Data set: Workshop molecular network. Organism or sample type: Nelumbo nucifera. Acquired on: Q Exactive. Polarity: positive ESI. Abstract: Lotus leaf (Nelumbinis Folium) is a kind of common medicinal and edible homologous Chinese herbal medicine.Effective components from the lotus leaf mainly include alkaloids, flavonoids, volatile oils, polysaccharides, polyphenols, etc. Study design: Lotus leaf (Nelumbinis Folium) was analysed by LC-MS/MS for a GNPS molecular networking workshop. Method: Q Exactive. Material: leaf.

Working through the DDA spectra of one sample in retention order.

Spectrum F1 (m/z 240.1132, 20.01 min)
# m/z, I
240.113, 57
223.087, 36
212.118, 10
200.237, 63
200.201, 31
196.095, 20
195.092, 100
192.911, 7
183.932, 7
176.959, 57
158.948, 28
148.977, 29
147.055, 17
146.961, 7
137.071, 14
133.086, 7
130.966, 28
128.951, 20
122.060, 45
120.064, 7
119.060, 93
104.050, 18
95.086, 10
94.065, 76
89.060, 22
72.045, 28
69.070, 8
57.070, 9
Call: C14H14N3O+; most likely C14H13N3O as [M+H]+. No structure assigned.
Assigned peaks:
57.070 C4H9+
69.070 C5H9+
72.045 C3H6NO+
94.065 C6H8N+
104.050 C7H6N+
119.060 C7H7N2+
122.060 C7H8NO+
137.071 C7H9N2O+
147.055 C8H7N2O+
195.092 C13H11N2+
212.118 C13H14N3+
223.087 C14H11N2O+
240.113 C14H14N3O+ precursor

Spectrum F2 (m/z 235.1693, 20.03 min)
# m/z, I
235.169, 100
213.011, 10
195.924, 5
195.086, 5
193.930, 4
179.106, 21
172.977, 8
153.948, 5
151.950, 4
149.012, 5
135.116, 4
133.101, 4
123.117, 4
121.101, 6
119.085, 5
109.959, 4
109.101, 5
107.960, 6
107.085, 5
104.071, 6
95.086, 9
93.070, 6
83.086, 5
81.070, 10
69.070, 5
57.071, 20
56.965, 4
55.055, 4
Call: Composition C15H23O2+; not identified further.
Assigned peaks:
55.055 C4H7+
57.071 C4H9+
69.070 C5H9+
81.070 C6H9+
83.086 C6H11+
93.070 C7H9+
95.086 C7H11+
107.085 C8H11+
109.101 C8H13+
119.085 C9H11+
121.101 C9H13+
123.117 C9H15+
133.101 C10H13+
135.116 C10H15+
179.106 C11H15O2+
235.169 C15H23O2+ precursor

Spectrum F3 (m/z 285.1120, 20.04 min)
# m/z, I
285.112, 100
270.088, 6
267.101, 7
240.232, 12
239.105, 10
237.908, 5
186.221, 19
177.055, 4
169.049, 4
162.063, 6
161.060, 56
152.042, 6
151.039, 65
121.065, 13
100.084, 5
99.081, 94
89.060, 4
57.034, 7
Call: C17H17O4+; most likely C17H16O4 as [M+H]+. No structure assigned.
Structure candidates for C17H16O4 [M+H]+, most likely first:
0.06 Isoliquiritigenin 4,4'-dimethyl ether, COc1ccc(C=CC(=O)c2ccc(OC)cc2O)cc1
0.04 COc1ccc(C2CC(=O)c3ccc(OC)cc3O2)cc1
0.90 not listed
Assigned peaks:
57.034 C3H5O+
99.081 C6H11O+
121.065 C8H9O+
151.039 C8H7O3+
161.060 C10H9O2+
169.049 C8H9O4+
177.055 C10H9O3+
267.101 C17H15O3+
285.112 C17H17O4+ precursor

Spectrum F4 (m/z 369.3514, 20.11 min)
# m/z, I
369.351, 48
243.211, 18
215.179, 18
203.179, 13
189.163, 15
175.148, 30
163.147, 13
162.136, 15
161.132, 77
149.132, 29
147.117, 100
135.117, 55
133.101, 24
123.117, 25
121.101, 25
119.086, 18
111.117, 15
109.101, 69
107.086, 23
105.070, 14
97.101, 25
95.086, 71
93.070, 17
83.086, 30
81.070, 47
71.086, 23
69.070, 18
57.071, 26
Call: Composition C27H45+; not identified further. Likely class: Steroids and steroid derivatives.
Assigned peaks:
57.071 C4H9+
69.070 C5H9+
71.086 C5H11+
81.070 C6H9+
83.086 C6H11+
93.070 C7H9+
95.086 C7H11+
97.101 C7H13+
105.070 C8H9+
107.086 C8H11+
109.101 C8H13+
111.117 C8H15+
119.086 C9H11+
121.101 C9H13+
123.117 C9H15+
133.101 C10H13+
135.117 C10H15+
147.117 C11H15+
149.132 C11H17+
161.132 C12H17+
163.147 C12H19+
175.148 C13H19+
203.179 C15H23+
215.179 C16H23+
243.211 C18H27+
369.351 C27H45+ precursor

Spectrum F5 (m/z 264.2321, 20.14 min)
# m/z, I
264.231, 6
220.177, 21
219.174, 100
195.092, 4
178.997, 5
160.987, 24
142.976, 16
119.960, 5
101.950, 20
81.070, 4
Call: Composition C17H30NO+; not identified further. Likely class: Benzene and substituted derivatives.
Assigned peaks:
81.070 C6H9+
219.174 C15H23O+
264.231 C17H30NO+ precursor

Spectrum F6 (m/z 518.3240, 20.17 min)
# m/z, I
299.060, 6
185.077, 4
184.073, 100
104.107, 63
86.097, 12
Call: Level 3: LPC 18:3 | C26H48NO7P | [M+H]+. The chain is known only by its carbons and double bonds.
Assigned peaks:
86.097 C5H12N+
104.107 C5H14NO+
184.073 C5H15NO4P+

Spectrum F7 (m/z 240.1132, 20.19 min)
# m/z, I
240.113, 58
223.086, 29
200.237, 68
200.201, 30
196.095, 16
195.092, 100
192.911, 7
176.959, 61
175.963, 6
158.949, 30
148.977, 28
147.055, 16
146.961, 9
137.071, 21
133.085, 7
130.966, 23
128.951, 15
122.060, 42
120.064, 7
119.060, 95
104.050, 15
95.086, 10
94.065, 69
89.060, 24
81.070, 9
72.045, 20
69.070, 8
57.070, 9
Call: C14H14N3O+; most likely C14H13N3O as [M+H]+. No structure assigned.
Assigned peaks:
57.070 C4H9+
69.070 C5H9+
72.045 C3H6NO+
81.070 C6H9+
94.065 C6H8N+
104.050 C7H6N+
119.060 C7H7N2+
122.060 C7H8NO+
137.071 C7H9N2O+
147.055 C8H7N2O+
195.092 C13H11N2+
223.086 C14H11N2O+
240.113 C14H14N3O+ precursor

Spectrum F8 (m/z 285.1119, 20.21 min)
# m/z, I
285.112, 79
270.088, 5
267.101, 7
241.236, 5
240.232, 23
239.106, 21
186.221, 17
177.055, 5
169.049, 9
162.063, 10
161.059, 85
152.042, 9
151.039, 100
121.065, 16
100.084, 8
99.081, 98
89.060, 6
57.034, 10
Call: C17H17O4+; most likely C17H16O4 as [M+H]+. No structure assigned.
Structure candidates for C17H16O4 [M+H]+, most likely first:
0.06 Isoliquiritigenin 4,4'-dimethyl ether, COc1ccc(C=CC(=O)c2ccc(OC)cc2O)cc1
0.04 COc1ccc(C2CC(=O)c3ccc(OC)cc3O2)cc1
0.90 not listed
Assigned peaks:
57.034 C3H5O+
99.081 C6H11O+
121.065 C8H9O+
151.039 C8H7O3+
161.059 C10H9O2+
169.049 C8H9O4+
177.055 C10H9O3+
239.106 C16H15O2+
285.112 C17H17O4+ precursor

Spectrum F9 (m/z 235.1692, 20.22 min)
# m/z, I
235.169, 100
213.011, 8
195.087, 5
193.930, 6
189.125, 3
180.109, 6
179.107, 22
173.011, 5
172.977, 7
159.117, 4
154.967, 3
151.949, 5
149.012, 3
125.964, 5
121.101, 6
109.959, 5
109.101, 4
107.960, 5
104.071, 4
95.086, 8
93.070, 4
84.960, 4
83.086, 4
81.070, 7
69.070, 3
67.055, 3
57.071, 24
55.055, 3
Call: Composition C15H23O2+; not identified further.
Assigned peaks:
55.055 C4H7+
57.071 C4H9+
67.055 C5H7+
69.070 C5H9+
81.070 C6H9+
83.086 C6H11+
93.070 C7H9+
95.086 C7H11+
109.101 C8H13+
121.101 C9H13+
159.117 C12H15+
179.107 C11H15O2+
235.169 C15H23O2+ precursor

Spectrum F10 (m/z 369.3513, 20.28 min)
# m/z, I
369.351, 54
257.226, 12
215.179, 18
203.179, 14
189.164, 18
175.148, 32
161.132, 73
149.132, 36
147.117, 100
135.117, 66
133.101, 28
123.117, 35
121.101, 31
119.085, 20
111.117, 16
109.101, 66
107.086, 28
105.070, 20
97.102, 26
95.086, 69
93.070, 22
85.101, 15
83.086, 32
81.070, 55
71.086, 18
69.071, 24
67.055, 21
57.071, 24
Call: Composition C27H45+; not identified further. Likely class: Steroids and steroid derivatives.
Structure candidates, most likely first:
0.18 Cholestan-3-One, CC(C)CCCC(C)C1CCC2C3CCC4CC(=O)CCC4(C)C3CCC12C as [M+H-H2O]+
0.07 5-beta-cholestan-3-beta,6-beta-diol, CC(C)CCCC(C)C1CCC2C3CC(O)C4CC(O)CCC4(C)C3CCC12C as [M+H-2H2O]+
0.06 5beta-cholestane-3alpha,7alpha-diol, CC(C)CCCC(C)C1CCC2C3C(O)CC4CC(O)CCC4(C)C3CCC12C as [M+H-2H2O]+
0.06 5alpha-Hydroxycholesterol, CC(C)CCCC(C)C1CCC2C3CCC4(O)CC(O)CCC4(C)C3CCC12C as [M+H-2H2O]+
0.05 CC(C)CCCC(C)C1CCC2C3CCC4CC(O)CC(O)C4(C)C3CCC12C as [M+H-2H2O]+
0.58 not listed
Assigned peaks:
57.071 C4H9+
67.055 C5H7+
69.071 C5H9+
71.086 C5H11+
81.070 C6H9+
83.086 C6H11+
85.101 C6H13+
93.070 C7H9+
95.086 C7H11+
97.102 C7H13+
105.070 C8H9+
107.086 C8H11+
109.101 C8H13+
111.117 C8H15+
119.085 C9H11+
121.101 C9H13+
123.117 C9H15+
133.101 C10H13+
135.117 C10H15+
147.117 C11H15+
149.132 C11H17+
161.132 C12H17+
175.148 C13H19+
189.164 C14H21+
203.179 C15H23+
215.179 C16H23+
369.351 C27H45+ precursor

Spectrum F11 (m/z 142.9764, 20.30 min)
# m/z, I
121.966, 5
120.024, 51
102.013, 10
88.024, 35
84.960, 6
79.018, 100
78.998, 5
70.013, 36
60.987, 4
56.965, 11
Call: No annotation.

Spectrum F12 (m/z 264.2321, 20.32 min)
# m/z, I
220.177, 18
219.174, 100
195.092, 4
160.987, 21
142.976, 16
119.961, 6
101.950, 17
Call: Composition C17H30NO+; not identified further. Likely class: Benzene and substituted derivatives.
Assigned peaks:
219.174 C15H23O+

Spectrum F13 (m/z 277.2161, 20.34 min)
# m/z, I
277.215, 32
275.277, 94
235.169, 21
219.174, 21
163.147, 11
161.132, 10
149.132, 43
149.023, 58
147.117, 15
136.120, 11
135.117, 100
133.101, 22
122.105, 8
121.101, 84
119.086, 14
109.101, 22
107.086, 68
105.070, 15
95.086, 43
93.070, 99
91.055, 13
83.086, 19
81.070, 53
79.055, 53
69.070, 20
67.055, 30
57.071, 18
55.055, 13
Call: Composition C18H29O2+; not identified further.
Assigned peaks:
55.055 C4H7+
57.071 C4H9+
67.055 C5H7+
69.070 C5H9+
79.055 C6H7+
81.070 C6H9+
83.086 C6H11+
91.055 C7H7+
93.070 C7H9+
95.086 C7H11+
105.070 C8H9+
107.086 C8H11+
109.101 C8H13+
119.086 C9H11+
121.101 C9H13+
133.101 C10H13+
135.117 C10H15+
147.117 C11H15+
149.132 C11H17+
161.132 C12H17+
163.147 C12H19+
219.174 C15H23O+
235.169 C15H23O2+
277.215 C18H29O2+ precursor

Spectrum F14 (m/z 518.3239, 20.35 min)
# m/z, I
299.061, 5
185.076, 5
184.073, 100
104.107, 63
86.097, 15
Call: LPC 18:3, C26H48NO7P, [M+H]+; lysophosphatidylcholine by its class-specific fragments.
Assigned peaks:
86.097 C5H12N+
104.107 C5H14NO+
184.073 C5H15NO4P+

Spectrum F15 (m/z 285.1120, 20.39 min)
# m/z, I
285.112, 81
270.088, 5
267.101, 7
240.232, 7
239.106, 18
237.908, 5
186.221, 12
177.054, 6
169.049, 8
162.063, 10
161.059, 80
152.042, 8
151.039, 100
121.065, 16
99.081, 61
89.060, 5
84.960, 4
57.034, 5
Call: C17H17O4+; most likely C17H16O4 as [M+H]+. No structure assigned.
Structure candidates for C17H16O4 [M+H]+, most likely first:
0.06 Isoliquiritigenin 4,4'-dimethyl ether, COc1ccc(C=CC(=O)c2ccc(OC)cc2O)cc1
0.04 COc1ccc(C2CC(=O)c3ccc(OC)cc3O2)cc1
0.90 not listed
Assigned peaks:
57.034 C3H5O+
99.081 C6H11O+
121.065 C8H9O+
151.039 C8H7O3+
161.059 C10H9O2+
169.049 C8H9O4+
177.054 C10H9O3+
239.106 C16H15O2+
285.112 C17H17O4+ precursor

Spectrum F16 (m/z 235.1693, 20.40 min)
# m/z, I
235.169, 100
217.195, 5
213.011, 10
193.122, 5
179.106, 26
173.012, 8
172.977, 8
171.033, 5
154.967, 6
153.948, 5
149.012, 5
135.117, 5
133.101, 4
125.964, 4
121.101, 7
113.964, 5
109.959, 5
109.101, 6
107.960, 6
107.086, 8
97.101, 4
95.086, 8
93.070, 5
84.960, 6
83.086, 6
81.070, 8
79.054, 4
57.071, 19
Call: Composition C15H23O2+; not identified further.
Assigned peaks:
57.071 C4H9+
79.054 C6H7+
81.070 C6H9+
83.086 C6H11+
93.070 C7H9+
95.086 C7H11+
97.101 C7H13+
107.086 C8H11+
109.101 C8H13+
121.101 C9H13+
133.101 C10H13+
135.117 C10H15+
179.106 C11H15O2+
193.122 C12H17O2+
235.169 C15H23O2+ precursor

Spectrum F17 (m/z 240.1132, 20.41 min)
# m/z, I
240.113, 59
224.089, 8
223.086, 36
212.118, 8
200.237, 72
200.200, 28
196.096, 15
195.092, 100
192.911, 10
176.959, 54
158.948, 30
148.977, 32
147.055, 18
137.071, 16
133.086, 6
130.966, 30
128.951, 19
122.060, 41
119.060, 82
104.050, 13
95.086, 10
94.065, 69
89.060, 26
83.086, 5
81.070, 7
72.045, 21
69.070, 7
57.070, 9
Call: C14H14N3O+; most likely C14H13N3O as [M+H]+. No structure assigned.
Assigned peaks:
57.070 C4H9+
69.070 C5H9+
72.045 C3H6NO+
81.070 C6H9+
94.065 C6H8N+
104.050 C7H6N+
119.060 C7H7N2+
122.060 C7H8NO+
137.071 C7H9N2O+
147.055 C8H7N2O+
195.092 C13H11N2+
212.118 C13H14N3+
223.086 C14H11N2O+
240.113 C14H14N3O+ precursor

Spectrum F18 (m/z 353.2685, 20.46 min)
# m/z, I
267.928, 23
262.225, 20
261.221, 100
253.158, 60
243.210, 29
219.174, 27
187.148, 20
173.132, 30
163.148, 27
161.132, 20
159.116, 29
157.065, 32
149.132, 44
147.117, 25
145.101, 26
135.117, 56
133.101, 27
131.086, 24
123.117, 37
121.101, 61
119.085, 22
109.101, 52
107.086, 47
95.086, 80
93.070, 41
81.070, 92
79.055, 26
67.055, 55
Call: Lipid MG 18:3 (C21H36O4, [M+H]+); chains and positions are not fixed.
Assigned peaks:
67.055 C5H7+
79.055 C6H7+
81.070 C6H9+
93.070 C7H9+
95.086 C7H11+
107.086 C8H11+
109.101 C8H13+
119.085 C9H11+
121.101 C9H13+
123.117 C9H15+
131.086 C10H11+
133.101 C10H13+
135.117 C10H15+
145.101 C11H13+
147.117 C11H15+
149.132 C11H17+
157.065 C11H9O+
159.116 C12H15+
161.132 C12H17+
163.148 C12H19+
173.132 C13H17+
187.148 C14H19+
219.174 C15H23O+
243.210 C18H27+
261.221 C18H29O+

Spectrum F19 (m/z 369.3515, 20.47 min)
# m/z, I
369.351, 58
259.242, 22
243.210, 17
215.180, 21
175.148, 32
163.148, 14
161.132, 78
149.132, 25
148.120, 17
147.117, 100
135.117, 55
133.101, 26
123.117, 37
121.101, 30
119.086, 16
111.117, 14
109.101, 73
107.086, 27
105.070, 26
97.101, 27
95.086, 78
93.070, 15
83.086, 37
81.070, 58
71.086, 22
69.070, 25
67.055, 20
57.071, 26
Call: Composition C27H45+; not identified further. Likely class: Steroids and steroid derivatives.
Assigned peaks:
57.071 C4H9+
67.055 C5H7+
69.070 C5H9+
71.086 C5H11+
81.070 C6H9+
83.086 C6H11+
93.070 C7H9+
95.086 C7H11+
97.101 C7H13+
105.070 C8H9+
107.086 C8H11+
109.101 C8H13+
111.117 C8H15+
119.086 C9H11+
121.101 C9H13+
123.117 C9H15+
133.101 C10H13+
135.117 C10H15+
147.117 C11H15+
149.132 C11H17+
161.132 C12H17+
163.148 C12H19+
175.148 C13H19+
215.180 C16H23+
259.242 C19H31+
369.351 C27H45+ precursor

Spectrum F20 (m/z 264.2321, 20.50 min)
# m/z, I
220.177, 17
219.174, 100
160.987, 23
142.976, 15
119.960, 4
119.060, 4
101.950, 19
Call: Composition C17H30NO+; not identified further. Likely class: Benzene and substituted derivatives.
Assigned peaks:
219.174 C15H23O+

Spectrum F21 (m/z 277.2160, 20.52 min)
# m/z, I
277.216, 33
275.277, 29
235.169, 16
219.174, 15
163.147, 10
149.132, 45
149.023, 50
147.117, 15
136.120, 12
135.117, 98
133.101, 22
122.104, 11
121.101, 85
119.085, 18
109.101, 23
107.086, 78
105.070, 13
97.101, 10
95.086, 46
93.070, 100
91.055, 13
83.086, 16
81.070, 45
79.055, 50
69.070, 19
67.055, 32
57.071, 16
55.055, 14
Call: Composition C18H29O2+; not identified further.
Assigned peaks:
55.055 C4H7+
57.071 C4H9+
67.055 C5H7+
69.070 C5H9+
79.055 C6H7+
81.070 C6H9+
83.086 C6H11+
91.055 C7H7+
93.070 C7H9+
95.086 C7H11+
97.101 C7H13+
105.070 C8H9+
107.086 C8H11+
109.101 C8H13+
119.085 C9H11+
121.101 C9H13+
133.101 C10H13+
135.117 C10H15+
147.117 C11H15+
149.132 C11H17+
163.147 C12H19+
219.174 C15H23O+
277.216 C18H29O2+ precursor

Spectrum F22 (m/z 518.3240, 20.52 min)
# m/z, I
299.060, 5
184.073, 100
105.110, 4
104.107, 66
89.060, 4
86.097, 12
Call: [M+H]+ of LPC 18:3, C26H48NO7P (rule-based lipid annotation).
Assigned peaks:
86.097 C5H12N+
104.107 C5H14NO+
184.073 C5H15NO4P+
